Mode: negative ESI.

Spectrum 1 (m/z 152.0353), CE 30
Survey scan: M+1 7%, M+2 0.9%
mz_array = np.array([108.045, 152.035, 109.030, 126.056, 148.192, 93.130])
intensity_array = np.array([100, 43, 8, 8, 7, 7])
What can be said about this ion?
C7H6NO3-; most likely C7H7NO3 as [M-H]-. No structure assigned. Estimated probability 0.99. RT = 3.0 min.
Peaks:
  108.045 C6H6NO- (CO2 lost)
  109.030 C6H5O2- (HNCO lost)
  152.035 C7H6NO3- precursor
Candidates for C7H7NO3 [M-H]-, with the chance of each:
  3-amino-5-hydroxybenzoic acid, Nc1cc(O)cc(C(=O)O)c1 (0.30)
  1-Methyl-6-oxo-1,6-dihydropyridine-3-carboxylic acid, Cn1cc(C(=O)O)ccc1=O (0.04)
  something else (0.66)

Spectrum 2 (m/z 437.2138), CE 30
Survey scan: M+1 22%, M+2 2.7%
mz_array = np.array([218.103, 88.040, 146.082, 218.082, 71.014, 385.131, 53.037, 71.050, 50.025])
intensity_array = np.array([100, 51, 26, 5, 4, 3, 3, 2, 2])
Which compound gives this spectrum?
The ion is C18H33N2O10-. Likely class: Organooxygen compounds. Estimated probability 1.00. RT = 3.4 min.
Peaks:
  71.014 C3H3O2-
  88.040 C3H6NO2-
  146.082 C6H12NO3-
  218.082 C12H12NO3-
  218.103 C9H16NO5-

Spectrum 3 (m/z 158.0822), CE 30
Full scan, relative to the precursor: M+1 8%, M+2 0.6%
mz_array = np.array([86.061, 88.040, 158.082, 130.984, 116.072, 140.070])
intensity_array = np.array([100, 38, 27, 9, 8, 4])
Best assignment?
C7H12NO3-; most likely C7H13NO3 as [M-H]-. No structure assigned. Likely class: Carboxylic acids and derivatives. Estimated probability 0.99. RT = 3.8 min.
Peaks:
  86.061 C4H8NO- (C3H4O2 lost)
  88.040 C3H6NO2- (C4H6O lost)
  116.072 C5H10NO2- (C2H2O lost)
  158.082 C7H12NO3- precursor
Candidates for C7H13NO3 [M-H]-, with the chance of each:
  3-(butanoylamino)propanoic acid, CCCC(=O)NCCC(=O)O (0.06)
  CC(C)C(=O)NCCC(=O)O (0.04)
  2-(butanoylamino)propanoic acid, CCCC(=O)NC(C)C(=O)O (0.03)
  something else (0.87)

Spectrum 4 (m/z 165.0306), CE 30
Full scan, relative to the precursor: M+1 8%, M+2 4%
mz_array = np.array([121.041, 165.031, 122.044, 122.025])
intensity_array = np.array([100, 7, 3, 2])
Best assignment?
C7H5N2O3-; most likely C7H6N2O3 as [M-H]-. No structure assigned. Estimated probability 0.95. RT = 3.8 min.
Peaks:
  121.041 C6H5N2O- (CO2 lost)
  165.031 C7H5N2O3- precursor

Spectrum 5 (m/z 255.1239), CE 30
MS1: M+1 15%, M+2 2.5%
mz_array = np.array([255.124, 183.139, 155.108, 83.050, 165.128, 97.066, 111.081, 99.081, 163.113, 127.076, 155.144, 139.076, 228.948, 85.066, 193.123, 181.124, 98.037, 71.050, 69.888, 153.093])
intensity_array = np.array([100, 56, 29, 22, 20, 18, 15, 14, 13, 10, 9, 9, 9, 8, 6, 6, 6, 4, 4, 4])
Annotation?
C13H19O5-; most likely C13H20O5 as [M-H]-. No structure assigned. Estimated probability 0.95. RT = 3.9 min.
Peaks:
  71.050 C4H7O-
  83.050 C5H7O-
  85.066 C5H9O-
  97.066 C6H9O-
  99.081 C6H11O-
  111.081 C7H11O-
  127.076 C7H11O2-
  139.076 C8H11O2-
  153.093 C9H13O2-
  155.108 C9H15O2-
  155.144 C10H19O- (C3O4 lost)
  163.113 C11H15O- (C2H4O4 lost)
  165.128 C11H17O- (C2H2O4 lost)
  181.124 C11H17O2- (C2H2O3 lost)
  183.139 C11H19O2- (C2O3 lost)
  193.123 C12H17O2- (CH2O3 lost)
  255.124 C13H19O5- precursor

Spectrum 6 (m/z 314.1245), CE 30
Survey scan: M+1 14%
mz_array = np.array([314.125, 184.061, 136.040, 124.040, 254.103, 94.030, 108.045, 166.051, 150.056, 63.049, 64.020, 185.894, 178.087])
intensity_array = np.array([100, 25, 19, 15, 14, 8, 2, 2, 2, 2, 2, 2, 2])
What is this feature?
Best ion formula, uncertain: C14H20NO7-. Estimated probability 0.81. RT = 4.1 min.
Peaks:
  94.030 C5H4NO-
  108.045 C6H6NO-
  124.040 C6H6NO2-
  136.040 C7H6NO2-
  150.056 C8H8NO2-
  166.051 C8H8NO3-
  178.087 C10H12NO2-
  184.061 C8H10NO4-
  254.103 C12H16NO5- (C2H4O2 lost)
  314.125 C14H20NO7- precursor

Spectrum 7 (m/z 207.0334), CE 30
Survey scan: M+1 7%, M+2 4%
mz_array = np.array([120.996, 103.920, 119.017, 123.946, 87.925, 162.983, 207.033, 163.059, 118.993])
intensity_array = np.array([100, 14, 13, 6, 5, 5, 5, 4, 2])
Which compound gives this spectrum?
C7H11O5S-; most likely C7H12O5S as [M-H]-. No structure assigned. Estimated probability 0.98. RT = 4.4 min.
Peaks:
  119.017 C4H7O2S- (C3H4O3 lost)
  120.996 C3H5O3S- (C4H6O2 lost)
  207.033 C7H11O5S- precursor
Candidates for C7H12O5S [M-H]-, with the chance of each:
  CC(CC(=O)O)SCC(O)C(=O)O (in silico) (0.04)
  CC(CSCC(O)C(=O)O)C(=O)O (in silico) (0.04)
  O=C(O)CCCSCC(O)C(=O)O (in silico) (0.04)
  something else (0.88)

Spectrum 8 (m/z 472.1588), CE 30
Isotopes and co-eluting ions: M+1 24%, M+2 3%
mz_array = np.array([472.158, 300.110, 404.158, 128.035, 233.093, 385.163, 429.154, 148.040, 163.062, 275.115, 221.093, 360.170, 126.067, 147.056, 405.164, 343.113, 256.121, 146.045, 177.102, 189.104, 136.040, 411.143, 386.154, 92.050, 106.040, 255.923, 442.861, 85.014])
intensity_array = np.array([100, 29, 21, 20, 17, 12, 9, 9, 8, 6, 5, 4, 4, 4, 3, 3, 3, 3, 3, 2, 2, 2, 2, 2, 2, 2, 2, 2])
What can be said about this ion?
C20H22N7O7-; most likely C20H23N7O7 as [M-H]-. No structure assigned. Likely class: Carboxylic acids and derivatives. Estimated probability 0.99. RT = 4.4 min.
Peaks:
  92.050 C6H6N-
  106.040 C5H4N3-
  126.067 C5H8N3O-
  128.035 C5H6NO3-
  136.040 C7H6NO2-
  147.056 C8H7N2O-
  148.040 C8H6NO2-
  163.062 C7H7N4O-
  177.102 C10H13N2O-
  189.104 C11H13N2O-
  221.093 C11H13N2O3-
  233.093 C12H13N2O3-
  275.115 C13H15N4O3-
  300.110 C14H14N5O3-
  343.113 C12H17N5O7-•
  385.163 C18H21N6O4- (C2HNO3 lost)
  404.158 C18H22N5O6- (C2N2O lost)
  411.143 C19H19N6O5- (CH3NO2 lost)
  429.154 C19H21N6O6- (HNCO lost)
  472.158 C20H22N7O7- precursor
Candidates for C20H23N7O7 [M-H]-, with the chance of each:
  N=c1nc(O)c2c([nH]1)N=CC(CNc1ccc(C(=O)NC(CCC(=O)O)C(=O)O)cc1)N2CO (0.14)
  CN1C(=O)c2nc(N)nc(=O)n2CC1CNc1ccc(C(=O)NC(CCC(=O)O)C(=O)O)cc1 (0.07)
  Nc1nc(O)c2c(n1)NC(CNc1ccc(C(=O)NC(CCC(=O)O)C(=O)O)cc1)CN2C=O (0.04)
  something else (0.75)

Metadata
Acquired on: Thermo Scientific Q Exactive Plus
Repository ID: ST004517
